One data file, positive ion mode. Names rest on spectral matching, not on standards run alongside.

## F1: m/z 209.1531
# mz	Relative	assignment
81.070	0.291	C6H9+ (loss of C7H12O2)
83.050	0.236	C5H7O+ (loss of C8H14O)
85.065	0.245	C5H9O+ (loss of C8H12O)
86.097	0.150
93.070	0.538	C7H9+ (loss of C6H12O2)
95.049	0.178	C6H7O+ (loss of C7H14O)
95.086	0.298	C7H11+ (loss of C6H10O2)
99.044	0.905	C5H7O2+ (loss of C8H14)
99.081	0.574	C6H11O+ (loss of C7H10O)
105.070	0.281	C8H9+ (loss of C5H12O2)
107.086	0.414	C8H11+ (loss of C5H10O2)
109.065	0.358	C7H9O+ (loss of C6H12O)
109.101	0.546	C8H13+ (loss of C5H8O2)
111.081	0.257	C7H11O+ (loss of C6H10O)
119.086	0.362	C9H11+ (loss of C4H10O2)
121.065	0.180	C8H9O+ (loss of C5H12O)
121.101	0.300	C9H13+ (loss of C4H8O2)
123.080	1.000	C8H11O+ (loss of C5H10O)
123.117	0.173	C9H15+ (loss of C4H6O2)
125.096	0.272	C8H13O+ (loss of C5H8O)
127.075	0.226	C7H11O2+ (loss of C6H10)
131.085	0.244	C10H11+ (loss of C3H10O2)
133.101	0.868
135.080	0.326	C9H11O+ (loss of C4H10O)
139.112	0.234	C9H15O+ (loss of C4H6O)
149.060	0.292
149.096	0.261	C10H13O+ (loss of C3H8O)
149.132	0.251	C11H17+ (loss of C2H4O2)
151.112	0.898	C10H15O+ (loss of C3H6O)
153.091	0.670	C9H13O2+ (loss of C4H8)
163.148	0.198	C12H19+ (loss of CH2O2)
167.070	0.476
173.132	0.411	C13H17+ (loss of 2 H2O)
181.086	0.186
191.143	0.336	C13H19O+ (loss of H2O)
209.153	0.603	C13H21O2+ precursor
Annotation: Level 4: C13H21O2+. Retention 2.3 min.

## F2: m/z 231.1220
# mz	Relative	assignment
79.055	0.042	C6H7+ (loss of C5H12O5)
83.086	1.000	C6H11+ (loss of C5H8O5)
84.089	0.074
87.081	0.021
93.070	0.084	C7H9+ (loss of C4H10O5)
95.050	0.020
95.086	0.078	C7H11+ (loss of C4H8O5)
97.065	0.032
107.086	0.037
111.081	0.610	C7H11O+ (loss of C4H8O4)
112.084	0.048
121.065	0.061	C8H9O+ (loss of C3H10O4)
121.101	0.097	C9H13+ (loss of C2H6O5)
129.091	0.128	C7H13O2+ (loss of C4H6O3)
131.085	0.035
134.045	0.023
139.075	0.112	C8H11O2+ (loss of C3H8O3)
149.096	0.053	C10H13O+ (loss of CH6O4)
153.018	0.036
157.086	0.341	C8H13O3+ (loss of C3H6O2)
158.089	0.027
166.159	0.046
167.107	0.071	C10H15O2+ (loss of CH2O2 + H2O)
173.096	0.023
175.096	0.951	C8H15O4+ (loss of C3H4O)
176.100	0.105
184.169	0.595
185.117	0.024
185.173	0.188
186.176	0.020
213.112	0.503	C11H17O4+ (loss of H2O)
214.115	0.061
231.122	0.654	C11H19O5+ precursor
Annotation: Ion C11H19O5+, likely [M+H]+ of C11H18O5; structure open. Estimated probability 0.81. Retention 2.3 min.
Candidates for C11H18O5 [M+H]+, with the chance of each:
- 8-(oxiran-2-ylmethoxy)-8-oxooctanoic acid, O=C(O)CCCCCCC(=O)OCC1CO1 23%
- other 77%

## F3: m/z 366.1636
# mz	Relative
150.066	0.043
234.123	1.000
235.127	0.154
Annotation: Not annotated. Retention 2.3 min.

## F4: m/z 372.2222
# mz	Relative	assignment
87.044	0.032
89.060	1.000	C4H9O2+
90.063	0.058
103.039	0.021
117.055	0.036
133.086	0.741
134.089	0.063
177.112	0.200	C8H17O4+ (loss of C7H17NO5)
178.115	0.020
205.107	0.043
221.138	0.026
239.148	0.036
283.175	0.033
327.201	0.369	C14H31O8+ (loss of CH3NO)
328.204	0.074
355.196	0.100	C15H31O9+ (loss of NH3)
356.199	0.022
Annotation: Ion C15H34NO9+, likely [M+NH4]+ of C15H30O9; structure open. Estimated probability 0.97. Retention 2.2 min.
Candidates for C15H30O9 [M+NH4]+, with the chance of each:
- O=C(O)CCOCCOCCOCCOCCOCCOCCO 43%
- COC(=O)COCCOCCOCCOCCOCCOCCO 9%
- other 48%

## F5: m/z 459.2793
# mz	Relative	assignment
87.044	0.068	C4H7O2+
89.060	1.000	C4H9O2+
90.063	0.050
131.070	0.022	C6H11O3+
133.086	0.582
134.089	0.043
177.112	0.139	C8H17O4+
Annotation: [M+H]+ of C20H42O11. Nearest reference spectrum decaethylene glycol, OCCOCCOCCOCCOCCOCCOCCOCCOCCOCCO; the fit is partial, so an isomer is as likely. Retention 2.2 min.

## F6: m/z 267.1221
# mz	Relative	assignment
99.044	0.020
129.070	0.040
131.085	0.077	C10H11+ (loss of C4H8O5)
143.085	0.023
145.065	0.021
157.065	0.035
159.080	0.159	C11H11O+ (loss of C3H8O4)
160.083	0.021
161.096	0.050	C11H13O+ (loss of C3H6O4)
171.080	0.030
173.059	0.024
187.075	0.155	C12H11O2+ (loss of C2H8O3)
188.079	0.025
189.091	0.074	C12H13O2+ (loss of C2H6O3)
199.075	0.022
204.078	0.067
205.084	0.022
216.078	0.020
219.101	0.054	C13H15O3+ (loss of CH4O2)
221.117	0.034
231.101	0.057	C14H15O3+ (loss of 2 H2O)
231.138	0.023
249.112	1.000	C14H17O4+ (loss of H2O)
250.115	0.191
Annotation: Ion C14H19O5+, likely [M+H]+ of C14H18O5; structure open. Estimated probability 0.95. Retention 2.3 min.

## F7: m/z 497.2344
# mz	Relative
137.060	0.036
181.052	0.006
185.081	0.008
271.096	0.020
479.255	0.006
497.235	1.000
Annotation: Not annotated. Retention 2.2 min.

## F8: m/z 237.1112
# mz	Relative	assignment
87.044	0.100	C4H7O2+ (loss of C9H10O2)
93.070	0.114	C7H9+ (loss of C6H8O4)
95.050	0.228	C6H7O+ (loss of C7H10O3)
95.086	0.109	C7H11+ (loss of C6H6O4)
99.044	0.262	C5H7O2+ (loss of C8H10O2)
107.086	0.094	C8H11+ (loss of C5H6O4)
109.065	0.224	C7H9O+ (loss of C6H8O3)
111.081	0.109	C7H11O+ (loss of C6H6O3)
119.087	0.094
121.065	0.096	C8H9O+ (loss of C5H8O3)
121.101	0.090	C9H13+ (loss of C4H4O4)
123.081	0.261	C8H11O+ (loss of C5H6O3)
131.086	0.234	C10H11+ (loss of C3H6O4)
133.101	0.169
134.060	0.116
135.080	0.115	C9H11O+ (loss of C4H6O3)
137.096	0.179	C9H13O+ (loss of C4H4O3)
149.098	0.119
151.112	0.147	C10H15O+ (loss of C3H2O3)
159.080	0.338	C11H11O+ (loss of C2H6O3)
161.096	0.166	C11H13O+ (loss of C2H4O3)
162.091	0.104
165.089	0.091
173.132	0.097
175.076	0.141	C11H11O2+ (loss of C2H6O2)
177.091	0.138	C11H13O2+ (loss of C2H4O2)
179.109	0.091
187.075	0.248	C12H11O2+ (loss of CH6O2)
189.091	0.135	C12H13O2+ (loss of CH4O2)
191.106	0.100	C12H15O2+ (loss of CH2O2)
191.143	0.156
219.101	1.000	C13H15O3+ (loss of H2O)
219.141	0.094
220.101	0.452
221.117	0.222
237.115	0.404	C13H17O4+ precursor
Annotation: Ion C13H17O4+, likely [M+H]+ of C13H16O4; structure open. Estimated probability 0.90. Retention 2.3 min.

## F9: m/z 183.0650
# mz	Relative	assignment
95.049	0.689	C6H7O+ (loss of C3H4O3)
95.086	0.020
96.053	0.057
105.045	0.029
113.964	0.035
123.044	1.000	C7H7O2+ (loss of C2H4O2)
123.080	0.028
124.047	0.097
125.060	0.105	C7H9O2+ (loss of C2H2O2)
140.047	0.255	C7H8O3+•
141.049	0.022
153.054	0.236	C8H9O3+ (loss of CH2O)
154.062	0.067
155.070	0.357	C8H11O3+ (loss of CO)
156.073	0.041
165.091	0.024
169.049	0.020
170.057	0.020
183.065	0.093	C9H11O4+ precursor
Annotation: Ion C9H11O4+, likely [M+H]+ of C9H10O4; structure open. Estimated probability 0.98. Retention 2.3 min.
Candidates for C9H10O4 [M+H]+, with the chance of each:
- Syringaldehyde, COc1cc(C=O)cc(OC)c1O 29%
- 5-hydroxy-2,4-dimethoxybenzaldehyde, COc1cc(OC)c(C=O)cc1O 3%
- 4-hydroxy-2,5-dimethoxybenzaldehyde, COc1cc(C=O)c(OC)cc1O 3%
- other 65%

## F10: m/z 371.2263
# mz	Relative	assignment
81.071	0.024
86.097	0.031
87.045	0.061	C4H7O2+
89.060	1.000	C4H9O2+
90.063	0.047
99.044	0.026
103.039	0.079	C4H7O3+
103.076	0.099	C5H11O2+
107.050	0.021
107.072	0.020
109.066	0.021
117.055	0.062	C5H9O3+
123.044	0.039
123.117	0.039
133.086	0.642
134.089	0.048
143.094	0.028
145.051	0.021
147.101	0.033
177.112	0.163	C8H17O4+ (loss of C8H18O5)
202.107	0.060
239.152	0.024
243.149	0.026
260.112	0.027
272.154	0.032
327.201	0.128	C14H31O8+ (loss of C2H4O)
355.196	0.046	C15H31O9+ (loss of CH4)
Annotation: The ion is C16H35O9+. Class: Organooxygen compounds. Estimated probability 0.99. Retention 2.3 min.

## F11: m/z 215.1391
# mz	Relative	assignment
91.055	0.028
93.070	0.028
95.086	0.097	C7H11+ (loss of C3H8N2O3)
109.101	0.198	C8H13+ (loss of C2H6N2O3)
111.117	0.023
119.086	0.046	C9H11+ (loss of CH8N2O3)
136.112	0.029
137.096	0.189	C9H13O+ (loss of CH6N2O2)
154.122	1.000	C9H16NO+ (loss of CH3NO2)
155.106	0.067	C9H15O2+ (loss of CH4N2O)
155.126	0.126
172.133	0.399	C9H18NO2+ (loss of HNCO)
173.059	0.025
173.137	0.047
197.128	0.031
198.149	0.022
215.140	0.084	C10H19N2O3+ precursor
Annotation: Ion C10H19N2O3+, likely [M+H]+ of C10H18N2O3; structure open. Estimated probability 0.95. Retention 2.2 min.
Candidates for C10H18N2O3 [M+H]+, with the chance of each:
- Dethiobiotin, CC1NC(=O)NC1CCCCCC(=O)O 39%
- 2-[1-[(carbamoylamino)methyl]cyclohexyl]acetic acid, NC(=O)NCC1(CC(=O)O)CCCCC1 4%
- other 57%

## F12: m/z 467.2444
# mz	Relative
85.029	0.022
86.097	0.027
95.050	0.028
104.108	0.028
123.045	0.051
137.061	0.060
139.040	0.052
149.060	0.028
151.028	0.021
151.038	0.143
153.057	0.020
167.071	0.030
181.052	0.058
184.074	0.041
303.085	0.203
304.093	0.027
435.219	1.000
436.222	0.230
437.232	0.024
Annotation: Not annotated. Retention 2.2 min.

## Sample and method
Listed for the study as a whole: Homo sapiens, environmental samples
Mass spectrometer: Orbitrap (Q-Exactive)
Study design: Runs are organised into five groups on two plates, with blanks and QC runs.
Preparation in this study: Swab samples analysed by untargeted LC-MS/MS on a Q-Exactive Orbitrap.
Sample metadata: material: swab
